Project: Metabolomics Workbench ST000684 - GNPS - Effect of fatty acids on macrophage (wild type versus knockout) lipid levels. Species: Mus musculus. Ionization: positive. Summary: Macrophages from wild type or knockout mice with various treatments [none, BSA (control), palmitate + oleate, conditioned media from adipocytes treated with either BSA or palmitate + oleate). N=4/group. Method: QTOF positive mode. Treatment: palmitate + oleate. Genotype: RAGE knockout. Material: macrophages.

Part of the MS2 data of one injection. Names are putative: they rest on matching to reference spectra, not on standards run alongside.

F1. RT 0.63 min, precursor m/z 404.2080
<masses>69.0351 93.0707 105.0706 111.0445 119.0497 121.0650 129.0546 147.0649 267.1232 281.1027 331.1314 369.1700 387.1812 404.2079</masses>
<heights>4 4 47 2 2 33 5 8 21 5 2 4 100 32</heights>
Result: C22H30NO6+; most likely C22H26O6 as [M+NH4]+. No structure assigned.
Structure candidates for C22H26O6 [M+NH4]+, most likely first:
  47% Cc1ccc(C2OC3COC(c4ccc(C)cc4)OC3C(C(O)CO)O2)cc1
  6% Cc1cccc(C2OC3COC(c4cccc(C)c4)OC3C(C(O)CO)O2)c1
  5% Cc1ccccc1C1OC2COC(c3ccccc3C)OC2C(C(O)CO)O1
  4% Cc1ccc(C2OCC(C3OC(c4ccc(C)cc4)OC3C(O)CO)O2)cc1
  38% not listed
Peaks:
  404.2079: precursor
  387.1812: C22H27O6+ loss of NH3
  369.1700: C22H25O5+ loss of H2O + NH3
  281.1027: C14H17O6+ loss of C8H13N
  267.1232: C14H19O5+ loss of C8H11NO
  147.0649: C6H11O4+
  129.0546: C6H9O3+
  121.0650: C8H9O+
  105.0706: C8H9+
  93.0707: C7H9+

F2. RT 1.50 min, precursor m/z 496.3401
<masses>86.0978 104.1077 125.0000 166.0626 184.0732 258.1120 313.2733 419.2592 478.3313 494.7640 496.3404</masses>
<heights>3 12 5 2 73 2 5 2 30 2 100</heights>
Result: LPC 16:0, C24H50NO7P, [M+H]+; lysophosphatidylcholine by its class-specific fragments. Branching and the place of the chain on the backbone are not determined.
Peaks:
  496.3404: precursor
  478.3313: C24H49NO6P+ loss of H2O
  313.2733: C19H37O3+ loss of C5H14NO4P
  184.0732: C5H15NO4P+
  125.0000: C2H6O4P+
  104.1077: C5H14NO+

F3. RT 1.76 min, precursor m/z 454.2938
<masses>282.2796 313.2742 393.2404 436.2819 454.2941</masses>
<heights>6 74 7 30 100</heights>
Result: Fragments are those of a lysophosphatidylethanolamine. Mass fits LPE 16:0, C21H44NO7P, as [M+H]+.
Peaks:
  454.2941: precursor
  436.2819: C21H43NO6P+ loss of H2O
  393.2404: C19H38O6P+ loss of C2H7NO
  313.2742: C19H37O3+ loss of C2H8NO4P
  282.2796: C18H36NO+ loss of C3H9O6P

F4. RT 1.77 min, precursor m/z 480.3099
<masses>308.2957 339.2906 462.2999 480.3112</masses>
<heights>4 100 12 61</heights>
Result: LPE 18:1, C23H46NO7P, [M+H]+; lysophosphatidylethanolamine by its class-specific fragments. The chain is known only by its carbons and double bonds.
Peaks:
  480.3112: precursor
  462.2999: C23H45NO6P+ loss of H2O
  339.2906: C21H39O3+ loss of C2H8NO4P

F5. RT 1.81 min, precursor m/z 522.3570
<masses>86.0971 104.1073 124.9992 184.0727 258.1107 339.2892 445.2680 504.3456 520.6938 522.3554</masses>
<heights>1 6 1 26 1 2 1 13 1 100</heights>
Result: [M+H]+ of LPC 18:1, C26H52NO7P (rule-based lipid annotation). The chain is known only by its carbons and double bonds.
Peaks:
  522.3554: precursor
  504.3456: C26H51NO6P+ loss of H2O
  339.2892: C21H39O3+ loss of C5H14NO4P
  184.0727: C5H15NO4P+
  124.9992: C2H6O4P+
  104.1073: C5H14NO+

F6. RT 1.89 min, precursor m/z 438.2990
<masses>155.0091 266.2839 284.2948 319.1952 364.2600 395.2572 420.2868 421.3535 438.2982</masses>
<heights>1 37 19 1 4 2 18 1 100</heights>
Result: [M+H]+ of LPE O-16:1, C21H44NO6P; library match, given at the level the spectrum supports.
Peaks:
  438.2982: precursor
  420.2868: C21H43NO5P+ loss of H2O
  364.2600: C18H39NO4P+ loss of C3H6O2
  284.2948: C18H38NO+ loss of C3H7O5P
  266.2839: C18H36N+ loss of C3H9O6P

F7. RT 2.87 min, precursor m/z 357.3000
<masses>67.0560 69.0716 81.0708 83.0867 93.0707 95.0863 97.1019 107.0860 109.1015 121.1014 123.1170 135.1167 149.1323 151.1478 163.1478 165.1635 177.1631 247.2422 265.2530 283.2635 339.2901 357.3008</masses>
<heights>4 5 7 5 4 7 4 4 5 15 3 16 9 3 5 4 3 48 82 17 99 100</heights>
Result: Lipid MG 18:1 (C21H40O4, [M+H]+), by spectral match. Compound class: monoacylglycerol.
Peaks:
  357.3008: precursor
  339.2901: C21H39O3+ loss of H2O
  283.2635: C18H35O2+ loss of C3H6O2
  265.2530: C18H33O+ loss of C3H8O3
  247.2422: C18H31+ loss of C3H10O4
  177.1631: C13H21+ loss of C8H20O4
  165.1635: C12H21+ loss of C9H20O4
  163.1478: C12H19+ loss of C9H22O4
  151.1478: C11H19+
  149.1323: C11H17+
  135.1167: C10H15+
  123.1170: C9H15+
  121.1014: C9H13+
  109.1015: C8H13+
  107.0860: C8H11+
  97.1019: C7H13+
  95.0863: C7H11+
  93.0707: C7H9+
  81.0708: C6H9+

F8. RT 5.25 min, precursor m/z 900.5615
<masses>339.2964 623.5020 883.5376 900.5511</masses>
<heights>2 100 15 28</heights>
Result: Level 3: PI 38:6 | C47H79O13P | [M+NH4]+. Sum composition; the individual chains are not resolved.
Peaks:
  900.5511: precursor
  883.5376: C47H80O13P+ loss of NH3

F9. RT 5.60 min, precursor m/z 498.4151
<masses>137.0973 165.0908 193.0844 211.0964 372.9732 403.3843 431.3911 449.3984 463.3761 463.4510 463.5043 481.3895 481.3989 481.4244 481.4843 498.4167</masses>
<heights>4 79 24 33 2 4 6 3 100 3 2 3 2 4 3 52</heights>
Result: C29H56NO5+; most likely C29H52O5 as [M+NH4]+. No structure assigned.
Peaks:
  498.4167: precursor
  463.3761: C29H51O4+ loss of H2O + NH3
  211.0964: C11H15O4+
  165.0908: C10H13O2+

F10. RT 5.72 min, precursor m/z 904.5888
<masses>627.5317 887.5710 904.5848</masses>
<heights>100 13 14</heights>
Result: C47H87NO13P+; most likely C47H83O13P as [M+NH4]+. No structure assigned. Class: Glycerophospholipids.
Peaks:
  904.5848: precursor
  627.5317: C41H71O4+

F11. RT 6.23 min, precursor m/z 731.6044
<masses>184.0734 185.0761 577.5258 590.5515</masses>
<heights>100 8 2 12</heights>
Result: SM 36:1;O2, C41H83N2O6P, [M+H]+; sphingomyelin by its class-specific fragments. Sum composition; the individual chains are not resolved.
Peaks:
  590.5515: C38H72NO3+ loss of C3H12NO3P
  184.0734: C5H15NO4P+

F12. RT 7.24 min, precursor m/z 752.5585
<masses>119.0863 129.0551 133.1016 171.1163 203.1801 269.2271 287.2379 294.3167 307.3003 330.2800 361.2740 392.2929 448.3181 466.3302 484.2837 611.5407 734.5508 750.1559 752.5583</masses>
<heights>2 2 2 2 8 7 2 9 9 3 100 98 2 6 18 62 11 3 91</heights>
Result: [M+H]+ of PE O-38:5, C43H78NO7P.
Peaks:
  752.5583: precursor
  734.5508: C43H77NO6P+ loss of H2O
  611.5407: C41H71O3+ loss of C2H8NO4P
  484.2837: C25H43NO6P+
  466.3302: C23H49NO6P+
  361.2740: C23H37O3+
  307.3003: C21H39O+
  294.3167: C20H40N+
  269.2271: C20H29+
  203.1801: C15H23+

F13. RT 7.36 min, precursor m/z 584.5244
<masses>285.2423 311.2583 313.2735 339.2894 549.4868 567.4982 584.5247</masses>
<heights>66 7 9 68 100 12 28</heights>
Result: Fragments are those of a diacylglycerol. Mass fits DG 14:0_18:1, C35H66O5, as [M+NH4]+.
Peaks:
  584.5247: precursor
  567.4982: C35H67O5+ loss of NH3
  549.4868: C35H65O4+ loss of H2O + NH3
  339.2894: C21H39O3+
  313.2735: C19H37O3+
  311.2583: C19H35O3+
  285.2423: C17H33O3+

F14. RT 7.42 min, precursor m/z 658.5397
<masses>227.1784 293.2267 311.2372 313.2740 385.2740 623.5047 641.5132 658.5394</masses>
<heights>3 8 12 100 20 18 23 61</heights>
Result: [M+NH4]+ of DG 16:0_22:6, C41H68O5 (rule-based lipid annotation).
Peaks:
  658.5394: precursor
  641.5132: C41H69O5+ loss of NH3
  623.5047: C41H67O4+ loss of H2O + NH3
  385.2740: C25H37O3+
  313.2740: C19H37O3+
  311.2372: C22H31O+
  293.2267: C22H29+

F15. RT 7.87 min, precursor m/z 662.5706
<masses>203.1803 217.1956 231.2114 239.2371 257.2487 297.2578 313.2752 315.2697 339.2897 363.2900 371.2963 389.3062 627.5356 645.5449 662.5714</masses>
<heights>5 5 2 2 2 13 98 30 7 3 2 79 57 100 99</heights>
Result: Head-group and chain ions give diacylglycerol: DG 16:0_22:4, C41H72O5, [M+NH4]+. Chain lengths come from the fragments; sn-positions and double-bond positions are open.
Peaks:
  662.5714: precursor
  645.5449: C41H73O5+ loss of NH3
  627.5356: C41H71O4+ loss of H2O + NH3
  389.3062: C25H41O3+
  339.2897: C21H39O3+
  315.2697: C22H35O+
  313.2752: C19H37O3+
  297.2578: C22H33+
  217.1956: C16H25+
  203.1803: C15H23+

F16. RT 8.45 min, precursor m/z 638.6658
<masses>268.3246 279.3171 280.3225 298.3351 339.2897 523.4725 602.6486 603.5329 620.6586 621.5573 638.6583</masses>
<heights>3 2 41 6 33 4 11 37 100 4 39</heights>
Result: No confident match or formula.

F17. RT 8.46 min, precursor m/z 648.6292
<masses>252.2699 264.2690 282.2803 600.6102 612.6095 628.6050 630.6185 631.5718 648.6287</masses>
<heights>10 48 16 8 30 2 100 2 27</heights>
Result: Level 3: Cer 18:1;O2/24:1 | C42H81NO3 | [M+H]+. Double-bond positions are not determined.
Peaks:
  648.6287: precursor
  630.6185: C42H80NO2+ loss of H2O
  612.6095: C42H78NO+ loss of 2 H2O
  600.6102: C41H78NO+ loss of CH4O2
  282.2803: C18H36NO+
  264.2690: C18H34N+
  252.2699: C17H34N+

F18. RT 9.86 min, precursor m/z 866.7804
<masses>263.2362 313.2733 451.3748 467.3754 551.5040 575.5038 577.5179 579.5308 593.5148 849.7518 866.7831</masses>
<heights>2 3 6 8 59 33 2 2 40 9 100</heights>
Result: Tentative composition C53H104NO7+.
Peaks:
  866.7831: precursor
  849.7518: C53H101O7+ loss of NH3
  593.5148: C37H69O5+
  551.5040: C35H67O4+
  313.2733: C19H37O3+

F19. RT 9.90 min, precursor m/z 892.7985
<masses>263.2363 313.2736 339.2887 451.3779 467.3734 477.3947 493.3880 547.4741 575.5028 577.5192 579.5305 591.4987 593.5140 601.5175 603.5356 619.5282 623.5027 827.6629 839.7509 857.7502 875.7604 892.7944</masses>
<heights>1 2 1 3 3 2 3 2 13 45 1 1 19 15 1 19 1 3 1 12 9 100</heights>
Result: C55H106NO7+; most likely C55H102O7 as [M+NH4]+. No structure assigned.
Peaks:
  892.7944: precursor
  619.5282: C39H71O5+
  593.5140: C37H69O5+
  577.5192: C37H69O4+
  575.5028: C37H67O4+
  547.4741: C35H63O4+
  493.3880: C30H53O5+
  477.3947: C30H53O4+
  467.3734: C28H51O5+
  451.3779: C28H51O4+

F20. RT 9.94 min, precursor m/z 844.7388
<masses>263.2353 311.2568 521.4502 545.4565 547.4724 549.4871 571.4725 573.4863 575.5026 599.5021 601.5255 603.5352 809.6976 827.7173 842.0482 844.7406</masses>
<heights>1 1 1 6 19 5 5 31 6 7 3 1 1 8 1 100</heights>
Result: triacylglycerol; TG 50:4; C53H94O6; [M+NH4]+. Sum composition; the individual chains are not resolved.
Peaks:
  844.7406: precursor
  827.7173: C53H95O6+ loss of NH3
  809.6976: C53H93O5+ loss of H2O + NH3
  599.5021: C39H67O4+
  575.5026: C37H67O4+
  573.4863: C37H65O4+
  571.4725: C37H63O4+
  549.4871: C35H65O4+
  547.4724: C35H63O4+
  545.4565: C35H61O4+

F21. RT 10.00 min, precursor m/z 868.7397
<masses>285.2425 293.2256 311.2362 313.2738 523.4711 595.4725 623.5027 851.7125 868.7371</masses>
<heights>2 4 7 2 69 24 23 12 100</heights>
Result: triacylglycerol; TG 52:6; C55H94O6; [M+NH4]+.
Peaks:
  868.7371: precursor
  851.7125: C55H95O6+ loss of NH3
  623.5027: C41H67O4+
  595.4725: C39H63O4+
  523.4711: C33H63O4+
  311.2362: C22H31O+
  293.2256: C22H29+

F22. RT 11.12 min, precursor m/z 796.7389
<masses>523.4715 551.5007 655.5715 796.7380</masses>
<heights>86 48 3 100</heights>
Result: triacylglycerol; TG 46:0; C49H94O6; [M+NH4]+.
Peaks:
  796.7380: precursor
  551.5007: C35H67O4+
  523.4715: C33H63O4+
